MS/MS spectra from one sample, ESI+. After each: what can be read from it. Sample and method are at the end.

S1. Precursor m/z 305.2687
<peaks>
[81.0702 3]
[83.0858 8] <C6H11+>
[85.1014 35] <C6H13+>
[87.0442 9] <C4H7O2+>
[89.0598 100]
[107.0704 3]
[131.1068 6] <C7H15O2+>
[147.1018 3]
[245.1900 3]
[273.1852 5]
</peaks>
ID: Ion C17H37O4+, likely [M+H]+ of C17H36O4; structure open. Likely class: Organooxygen compounds. RT = 641 s.
Candidates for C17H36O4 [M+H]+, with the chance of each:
  17% CCCCCCCCCCOCCOCCOCC(C)O (in silico)
  3% CCCCCCCCCCOCCOCCOCCCO (in silico)
  80% something else

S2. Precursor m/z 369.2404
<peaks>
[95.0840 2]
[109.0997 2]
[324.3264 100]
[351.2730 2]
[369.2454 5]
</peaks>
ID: Unassigned. RT = 638 s

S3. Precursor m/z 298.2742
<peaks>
[81.0701 100] <C6H9+>
[83.0857 78] <C6H11+>
[95.0856 65] <C7H11+>
[97.1013 91] <C7H13+>
[109.1013 53] <C8H13+>
[123.1169 60] <C9H15+>
[141.1274 83] <C9H17O+>
[245.2264 63] <C18H29+ (2 H2O + NH3 lost)>
[263.2371 66] <C18H31O+ (H2O + NH3 lost)>
[298.2748 80] <precursor>
</peaks>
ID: Ion formula C18H36NO2+; adduct and structure open. Likely class: Fatty Acyls. RT = 633 s

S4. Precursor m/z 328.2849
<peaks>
[81.0701 24] <C6H9+>
[109.1013 27] <C8H13+>
[127.1118 63] <C8H15O+>
[147.1170 26] <C11H15+>
[149.1326 29] <C11H17+>
[165.1276 24] <C11H17O+>
[167.1432 30] <C11H19O+>
[184.1697 100] <C11H22NO+>
[200.1646 61] <C11H22NO2+>
[328.2852 25] <precursor>
</peaks>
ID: Ion formula C19H38NO3+; adduct and structure open. RT = 639 s

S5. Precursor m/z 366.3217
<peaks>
[85.1014 100] <C6H13+>
[89.0598 95]
[99.1169 11] <C7H15+>
[133.0285 11]
[133.0860 35]
[141.1639 15] <C10H21+>
[185.1901 12] <C12H25O+>
[195.1228 13] <C8H19O5+>
[273.2428 18] <C16H33O3+ (C3H11NO2 lost)>
[349.2954 50] <C19H41O5+ (NH3 lost)>
</peaks>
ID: Ion C19H44NO5+, likely [M+NH4]+ of C19H40O5; structure open. Likely class: Organooxygen compounds. RT = 640 s

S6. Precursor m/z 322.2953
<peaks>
[83.0857 6] <C6H11+>
[85.1014 31] <C6H13+>
[87.0442 7] <C4H7O2+>
[89.0598 100]
[131.1068 14] <C7H15O2+>
[147.1017 6] <C7H15O3+>
[165.1123 3]
[229.2164 14] <C14H29O2+ (C3H11NO2 lost)>
[287.2586 7] <C17H35O3+ (H2O + NH3 lost)>
[305.2690 13] <C17H37O4+ (NH3 lost)>
</peaks>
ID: Ion C17H40NO4+, likely [M+NH4]+ of C17H36O4; structure open. Likely class: Organooxygen compounds. RT = 641 s.
Candidates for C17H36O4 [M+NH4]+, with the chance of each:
  16% CCCCCCCCCCOCCOCCOCC(C)O (in silico)
  84% something else

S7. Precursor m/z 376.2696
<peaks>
[97.0649 14] <C6H9O+>
[111.0806 59] <C7H11O+>
[125.0598 47] <C7H9O2+>
[129.0910 13] <C7H13O2+>
[135.1169 14] <C10H15+>
[143.0704 100] <C7H11O3+>
[153.1275 18] <C10H17O+>
[157.0861 28] <C8H13O3+>
[175.0966 40] <C8H15O4+>
[185.1536 11] <C11H21O2+>
</peaks>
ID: Ion C19H38NO6+, likely [M+NH4]+ of C19H34O6; structure open. Likely class: Fatty Acyls. RT = 639 s

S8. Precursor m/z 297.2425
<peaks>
[93.0701 20] <C7H9+>
[107.0856 26] <C8H11+>
[109.1014 54] <C8H13+>
[111.1169 58] <C8H15+>
[133.1013 85] <C10H13+>
[151.1119 100] <C10H15O+>
[169.1225 49] <C10H17O2+>
[187.1331 22] <C10H19O3+>
[265.1228 30]
[279.2325 22] <C18H31O2+ (H2O lost)>
</peaks>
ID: Ion formula C18H33O3+; adduct and structure open. RT = 638 s

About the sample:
Source given for the study: environmental samples
Mass spectrometer: Q Exactive
Run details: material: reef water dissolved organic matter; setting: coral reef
Study: Moorea2021 Diel PearlJam Recharge
Repository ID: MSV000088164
